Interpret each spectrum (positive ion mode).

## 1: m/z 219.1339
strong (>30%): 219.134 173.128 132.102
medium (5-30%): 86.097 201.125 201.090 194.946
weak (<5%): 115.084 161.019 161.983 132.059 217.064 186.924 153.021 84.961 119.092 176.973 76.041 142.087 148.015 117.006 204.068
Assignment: Likely formula C9H18N2O4 ([M+H]+, ion C9H19N2O4+). Likely class: Carboxylic acids and derivatives. tR 35 s.
Structure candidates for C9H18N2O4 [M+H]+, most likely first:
22% Serylleucine, CC(C)CC(NC(=O)C(N)CO)C(=O)O
14% CC(C)CC(NC(=O)C(O)CN)C(=O)O
64% other
Annotated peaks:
86.097 C5H12N+
132.102 C6H14NO2+ (C3H5NO2 lost)
142.087 C7H12NO2+ (C2H7NO2 lost)
173.128 C8H17N2O2+ (CH2O2 lost)
219.134 C9H19N2O4+ precursor

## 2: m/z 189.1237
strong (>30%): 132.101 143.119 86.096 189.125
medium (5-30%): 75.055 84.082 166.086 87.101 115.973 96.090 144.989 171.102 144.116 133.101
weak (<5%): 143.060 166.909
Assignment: Likely formula C8H16N2O3 ([M+H]+, ion C8H17N2O3+). Likely class: Carboxylic acids and derivatives. tR 36 s.
Structure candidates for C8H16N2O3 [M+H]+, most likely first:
17% Gly-Ile, CCC(C)C(NC(=O)CN)C(=O)O
83% other
Annotated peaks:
75.055 C2H7N2O+
86.096 C5H12N+
132.101 C6H14NO2+ (C2H3NO lost)
143.119 C7H15N2O+ (CH2O2 lost)
189.125 C8H17N2O3+ precursor

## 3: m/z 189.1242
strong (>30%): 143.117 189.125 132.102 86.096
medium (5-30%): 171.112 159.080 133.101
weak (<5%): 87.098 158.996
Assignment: Likely formula C8H16N2O3 ([M+H]+, ion C8H17N2O3+). Likely class: Carboxylic acids and derivatives. tR 40 s.
Structure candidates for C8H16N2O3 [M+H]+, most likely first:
15% Gly-Ile, CCC(C)C(NC(=O)CN)C(=O)O
12% Gly-Leu, CC(C)CC(NC(=O)CN)C(=O)O
73% other
Annotated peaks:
86.096 C5H12N+
132.102 C6H14NO2+ (C2H3NO lost)
143.117 C7H15N2O+ (CH2O2 lost)
171.112 C8H15N2O2+ (H2O lost)
189.125 C8H17N2O3+ precursor

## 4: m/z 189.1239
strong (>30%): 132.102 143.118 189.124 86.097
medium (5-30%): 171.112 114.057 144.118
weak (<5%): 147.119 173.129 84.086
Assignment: Likely formula C8H16N2O3 ([M+H]+, ion C8H17N2O3+). Likely class: Carboxylic acids and derivatives. tR 41 s.
Structure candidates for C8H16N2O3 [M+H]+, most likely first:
14% Gly-Ile, CCC(C)C(NC(=O)CN)C(=O)O
12% Gly-Leu, CC(C)CC(NC(=O)CN)C(=O)O
74% other
Annotated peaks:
86.097 C5H12N+
132.102 C6H14NO2+ (C2H3NO lost)
143.118 C7H15N2O+ (CH2O2 lost)
171.112 C8H15N2O2+ (H2O lost)
189.124 C8H17N2O3+ precursor

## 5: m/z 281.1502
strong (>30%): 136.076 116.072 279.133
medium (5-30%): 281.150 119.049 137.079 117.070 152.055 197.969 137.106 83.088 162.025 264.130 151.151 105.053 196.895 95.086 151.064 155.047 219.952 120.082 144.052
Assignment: Likely formula C14H20N2O4 ([M+H]+, ion C14H21N2O4+). Likely class: Carboxylic acids and derivatives. tR 41 s.
Structure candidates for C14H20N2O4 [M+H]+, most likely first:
11% CCCC(NC(=O)C(N)Cc1ccc(O)cc1)C(=O)O (in silico)
9% Tyrosyl-Valine, CC(C)C(NC(=O)C(N)Cc1ccc(O)cc1)C(=O)O
3% CCCC(N)C(=O)NC(Cc1ccc(O)cc1)C(=O)O
77% other
Annotated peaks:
95.086 C7H11+
116.072 C5H10NO2+
117.070 C9H9+
119.049 C8H7O+
120.082 C8H10N+
136.076 C8H10NO+
281.150 C14H21N2O4+ precursor

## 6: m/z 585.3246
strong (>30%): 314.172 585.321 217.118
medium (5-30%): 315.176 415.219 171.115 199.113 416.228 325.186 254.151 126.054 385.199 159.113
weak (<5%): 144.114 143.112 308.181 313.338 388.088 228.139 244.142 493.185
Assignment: Likely formula C26H44N6O9 ([M+H]+, ion C26H45N6O9+). Likely class: Polypeptides. tR 113 s.
Structure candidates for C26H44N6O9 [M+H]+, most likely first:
15% CC(N)C(=O)NC(C(=O)NC(C(=O)N1CCCC1C(=O)N1CCCC1C(=O)NC(C(=O)O)C(C)O)C(C)O)C(C)C (in silico)
85% other
Annotated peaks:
144.114 C6H14N3O+
159.113 C7H15N2O2+
199.113 C14H15O+
217.118 C9H17N2O4+
228.139 C15H18NO+
254.151 C12H20N3O3+
308.181 C12H26N3O6+
314.172 C14H24N3O5+
415.219 C18H31N4O7+
416.228 C20H34NO8+
585.321 C26H45N6O9+ precursor

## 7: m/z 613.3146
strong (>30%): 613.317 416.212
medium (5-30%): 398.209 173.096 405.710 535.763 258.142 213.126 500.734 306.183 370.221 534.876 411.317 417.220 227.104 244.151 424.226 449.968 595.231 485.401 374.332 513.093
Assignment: Not annotated. tR 117 s.

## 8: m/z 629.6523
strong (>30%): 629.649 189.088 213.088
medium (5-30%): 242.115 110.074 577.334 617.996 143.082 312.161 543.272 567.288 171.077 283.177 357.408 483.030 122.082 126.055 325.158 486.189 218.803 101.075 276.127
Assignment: Not annotated. tR 131 s.

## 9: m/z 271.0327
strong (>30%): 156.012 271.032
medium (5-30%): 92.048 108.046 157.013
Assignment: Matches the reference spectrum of sulfamethizole. Formula C9H10N4O2S2, ion [M+H]+, structure Cc1nnc(NS(=O)(=O)c2ccc(N)cc2)s1. Class: Benzenoids / Benzene and substituted derivatives. tR 132 s.
Annotated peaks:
156.012 C6H6NO2S+ (piece *S(=O)(=O)c1ccc(N)cc1)
271.032 C9H11N4O2S2+ precursor

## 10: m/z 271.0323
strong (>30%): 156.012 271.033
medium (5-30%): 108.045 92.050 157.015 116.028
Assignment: [M+H]+ of sulfamethizole (C9H10N4O2S2); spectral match. Cc1nnc(NS(=O)(=O)c2ccc(N)cc2)s1. Class: Benzene and substituted derivatives. tR 133 s.
Annotated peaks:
92.050 C6H6N+ (piece *c1ccc(N)cc1)
108.045 C6H6NO+
116.028 C3H6N3S+
156.012 C6H6NO2S+ (piece *S(=O)(=O)c1ccc(N)cc1)
271.033 C9H11N4O2S2+ precursor

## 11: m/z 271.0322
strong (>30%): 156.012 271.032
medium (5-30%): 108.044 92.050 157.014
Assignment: sulfamethizole, C9H10N4O2S2, [M+H]+, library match (level 2). SMILES Cc1nnc(NS(=O)(=O)c2ccc(N)cc2)s1. Compound class: Benzenoids > Benzene and substituted derivatives. tR 134 s.
Annotated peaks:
92.050 C6H6N+ (piece *c1ccc(N)cc1)
108.044 C6H6NO+
156.012 C6H6NO2S+ (piece *S(=O)(=O)c1ccc(N)cc1)
271.032 C9H11N4O2S2+ precursor

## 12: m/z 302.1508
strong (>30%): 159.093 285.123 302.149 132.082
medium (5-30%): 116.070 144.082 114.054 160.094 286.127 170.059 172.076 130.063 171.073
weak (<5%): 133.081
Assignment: Tentative: trp-pro (C16H19N3O3, [M+H]+), NC(Cc1c[nH]c2ccccc12)C(=O)N1CCCC1C(=O)O, or a close isomer. Class: Carboxylic acids and derivatives. tR 141 s.
Annotated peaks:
132.082 C9H10N+
144.082 C10H10N+
159.093 C10H11N2+
170.059 C11H8NO+
285.123 C16H17N2O3+ (NH3 lost)
302.149 C16H20N3O3+ precursor

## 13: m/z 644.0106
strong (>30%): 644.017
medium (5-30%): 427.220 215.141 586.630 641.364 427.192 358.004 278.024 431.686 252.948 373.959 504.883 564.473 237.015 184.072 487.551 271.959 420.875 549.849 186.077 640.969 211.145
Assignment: No annotation. tR 143 s.

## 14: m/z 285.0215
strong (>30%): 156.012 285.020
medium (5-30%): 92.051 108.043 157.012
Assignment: [M+H]+ of Sulfachloropyridazine (C10H9ClN4O2S); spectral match. O=S(=O)(Nc1ccc(Cl)nn1)c1ccc(N)cc1 The isomer Sulfaclozine (Nc1ccc(S(=O)(=O)Nc2cncc(Cl)n2)cc1) fits about as well. Compound class: Benzenoids / Benzene and substituted derivatives. tR 152 s.
Annotated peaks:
156.012 C6H6NO2S+
285.020 C10H10ClN4O2S+ precursor

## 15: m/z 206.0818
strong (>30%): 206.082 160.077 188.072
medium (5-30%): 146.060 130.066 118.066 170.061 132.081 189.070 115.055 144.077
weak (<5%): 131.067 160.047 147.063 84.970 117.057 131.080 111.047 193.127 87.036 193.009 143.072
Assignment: Neutral formula C11H11NO3 ([M+H]+); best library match Indolelactic acid, SMILES c1(CC(O)C(=O)O)c[nH]c2ccccc12. (Indoles and derivatives). tR 154 s.
Annotated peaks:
115.055 C9H7+ (C2H5NO3 lost)
118.066 C8H8N+ (piece *c1c[nH]c2ccccc12)
130.066 C9H8N+ indolylmethyl (quinolinium)
132.081 C9H10N+ (piece *Cc1c[nH]c2ccccc12)
146.060 C9H8NO+ (C2H4O2 lost)
160.077 C10H10NO+ (CH2O2 lost)
170.061 C11H8NO+ (2 H2O lost)
188.072 C11H10NO2+ (H2O lost)
206.082 C11H12NO3+ precursor

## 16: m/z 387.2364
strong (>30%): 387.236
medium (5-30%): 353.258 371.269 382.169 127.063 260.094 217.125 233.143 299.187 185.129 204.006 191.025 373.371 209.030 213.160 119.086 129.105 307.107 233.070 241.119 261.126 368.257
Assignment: Unassigned. tR 216 s.

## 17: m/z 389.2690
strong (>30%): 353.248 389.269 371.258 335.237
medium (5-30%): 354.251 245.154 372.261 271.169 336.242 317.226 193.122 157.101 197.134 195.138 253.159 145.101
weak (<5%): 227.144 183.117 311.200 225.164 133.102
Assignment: Ion formula C24H37O4+; adduct and structure open. Likely class: Steroids and steroid derivatives. tR 253 s.
Annotated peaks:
133.102 C10H13+
145.101 C11H13+
157.101 C12H13+
183.117 C14H15+
193.122 C12H17O2+
195.138 C12H19O2+
197.134 C15H17+
225.164 C17H21+
227.144 C16H19O+
245.154 C16H21O2+
271.169 C18H23O2+
311.200 C21H27O2+ (C3H10O2 lost)
317.226 C24H29+ (H8O4 lost)
335.237 C24H31O+ (3 H2O lost)
353.248 C24H33O2+ (2 H2O lost)
371.258 C24H35O3+ (H2O lost)
389.269 C24H37O4+ precursor

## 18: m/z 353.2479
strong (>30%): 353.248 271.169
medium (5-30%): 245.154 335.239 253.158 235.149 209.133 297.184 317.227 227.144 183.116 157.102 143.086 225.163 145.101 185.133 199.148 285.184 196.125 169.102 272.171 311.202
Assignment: Ion formula C24H33O2+; adduct and structure open. Likely class: Steroids and steroid derivatives. May be an in-source fragment. tR 253 s.
Annotated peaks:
143.086 C11H11+
145.101 C11H13+
157.102 C12H13+
169.102 C13H13+
185.133 C14H17+
196.125 C15H16+•
199.148 C15H19+
209.133 C16H17+
225.163 C17H21+
227.144 C16H19O+
235.149 C18H19+
245.154 C16H21O2+
253.158 C18H21O+
271.169 C18H23O2+ (C6H10 lost)
285.184 C19H25O2+ (C5H8 lost)
297.184 C20H25O2+ (C4H8 lost)
311.202 C21H27O2+ (C3H6 lost)
317.227 C24H29+ (2 H2O lost)
335.239 C24H31O+ (H2O lost)
353.248 C24H33O2+ precursor

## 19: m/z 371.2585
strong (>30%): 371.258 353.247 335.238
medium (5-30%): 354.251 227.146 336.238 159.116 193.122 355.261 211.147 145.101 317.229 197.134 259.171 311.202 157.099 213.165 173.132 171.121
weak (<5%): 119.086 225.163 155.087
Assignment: Ion formula C24H35O3+; adduct and structure open. Likely class: Steroids and steroid derivatives. tR 253 s.
Annotated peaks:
119.086 C9H11+
145.101 C11H13+
159.116 C12H15+
173.132 C13H17+
193.122 C12H17O2+
197.134 C15H17+
211.147 C16H19+
213.165 C16H21+
225.163 C17H21+
311.202 C21H27O2+ (C3H8O lost)
335.238 C24H31O+ (2 H2O lost)
353.247 C24H33O2+ (H2O lost)
371.258 C24H35O3+ precursor

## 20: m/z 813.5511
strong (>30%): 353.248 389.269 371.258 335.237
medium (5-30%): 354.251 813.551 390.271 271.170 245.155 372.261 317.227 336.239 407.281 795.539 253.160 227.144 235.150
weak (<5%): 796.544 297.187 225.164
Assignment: Ion formula C48H77O10+; adduct and structure open. Likely class: Steroids and steroid derivatives. tR 253 s.
Annotated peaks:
225.164 C17H21+
227.144 C16H19O+
253.160 C18H21O+
271.170 C18H23O2+
317.227 C24H29+
335.237 C24H31O+
353.248 C24H33O2+
371.258 C24H35O3+
389.269 C24H37O4+
407.281 C24H39O5+
795.539 C48H75O9+ (H2O lost)
813.551 C48H77O10+ precursor

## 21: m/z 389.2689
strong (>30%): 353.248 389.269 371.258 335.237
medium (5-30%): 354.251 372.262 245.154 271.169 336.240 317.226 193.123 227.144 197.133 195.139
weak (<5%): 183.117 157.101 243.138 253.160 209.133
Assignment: Ion formula C24H37O4+; adduct and structure open. Likely class: Steroids and steroid derivatives. tR 254 s.
Annotated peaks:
157.101 C12H13+
183.117 C14H15+
193.123 C12H17O2+
195.139 C12H19O2+
197.133 C15H17+
209.133 C16H17+
227.144 C16H19O+
243.138 C16H19O2+
245.154 C16H21O2+
271.169 C18H23O2+
317.226 C24H29+ (H8O4 lost)
335.237 C24H31O+ (3 H2O lost)
353.248 C24H33O2+ (2 H2O lost)
371.258 C24H35O3+ (H2O lost)
389.269 C24H37O4+ precursor

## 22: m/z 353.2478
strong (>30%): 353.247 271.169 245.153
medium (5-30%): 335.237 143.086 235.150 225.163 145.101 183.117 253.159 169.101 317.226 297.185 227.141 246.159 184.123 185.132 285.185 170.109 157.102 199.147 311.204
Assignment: Ion formula C24H33O2+; adduct and structure open. Likely class: Steroids and steroid derivatives. May be an in-source fragment. tR 254 s.
Annotated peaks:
143.086 C11H11+
145.101 C11H13+
157.102 C12H13+
169.101 C13H13+
170.109 C13H14+•
183.117 C14H15+
185.132 C14H17+
199.147 C15H19+
225.163 C17H21+
245.153 C16H21O2+
253.159 C18H21O+
271.169 C18H23O2+ (C6H10 lost)
285.185 C19H25O2+ (C5H8 lost)
297.185 C20H25O2+ (C4H8 lost)
317.226 C24H29+ (2 H2O lost)
335.237 C24H31O+ (H2O lost)
353.247 C24H33O2+ precursor

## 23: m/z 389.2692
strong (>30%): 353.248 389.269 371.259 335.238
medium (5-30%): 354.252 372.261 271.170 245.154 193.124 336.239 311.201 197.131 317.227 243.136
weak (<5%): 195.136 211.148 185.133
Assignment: Ion formula C24H37O4+; adduct and structure open. Likely class: Steroids and steroid derivatives. tR 255 s.
Annotated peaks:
185.133 C14H17+
197.131 C15H17+
211.148 C16H19+
245.154 C16H21O2+
271.170 C18H23O2+
311.201 C21H27O2+ (C3H10O2 lost)
317.227 C24H29+ (H8O4 lost)
335.238 C24H31O+ (3 H2O lost)
353.248 C24H33O2+ (2 H2O lost)
371.259 C24H35O3+ (H2O lost)
389.269 C24H37O4+ precursor

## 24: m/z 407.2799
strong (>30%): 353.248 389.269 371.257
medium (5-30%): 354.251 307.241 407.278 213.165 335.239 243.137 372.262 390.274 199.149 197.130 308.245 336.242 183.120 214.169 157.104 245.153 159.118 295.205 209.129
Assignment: Ion formula C24H39O5+; adduct and structure open. Likely class: Steroids and steroid derivatives. tR 255 s.
Annotated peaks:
199.149 C15H19+
213.165 C16H21+
245.153 C16H21O2+
295.205 C21H27O+
307.241 C23H31+
335.239 C24H31O+ (H8O4 lost)
353.248 C24H33O2+ (3 H2O lost)
371.257 C24H35O3+ (2 H2O lost)
389.269 C24H37O4+ (H2O lost)
407.278 C24H39O5+ precursor

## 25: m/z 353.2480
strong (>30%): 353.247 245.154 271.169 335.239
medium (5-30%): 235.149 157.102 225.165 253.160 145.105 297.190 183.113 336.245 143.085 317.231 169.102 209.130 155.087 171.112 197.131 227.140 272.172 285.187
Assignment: Ion formula C24H33O2+; adduct and structure open. Likely class: Steroids and steroid derivatives. May be an in-source fragment. tR 255 s.
Annotated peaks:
143.085 C11H11+
157.102 C12H13+
169.102 C13H13+
225.165 C17H21+
235.149 C18H19+
245.154 C16H21O2+
253.160 C18H21O+
271.169 C18H23O2+ (C6H10 lost)
335.239 C24H31O+ (H2O lost)
353.247 C24H33O2+ precursor

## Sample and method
Organism or sample type: Homo sapiens
Acquired on: impact
This injection: method: C18 reverse phase, ESI positive, Maxis Impact HD; time: day 6; clinical group: healthy; extract: ethanol-water (9:1); material: feces
Study: Malawi Legume Study
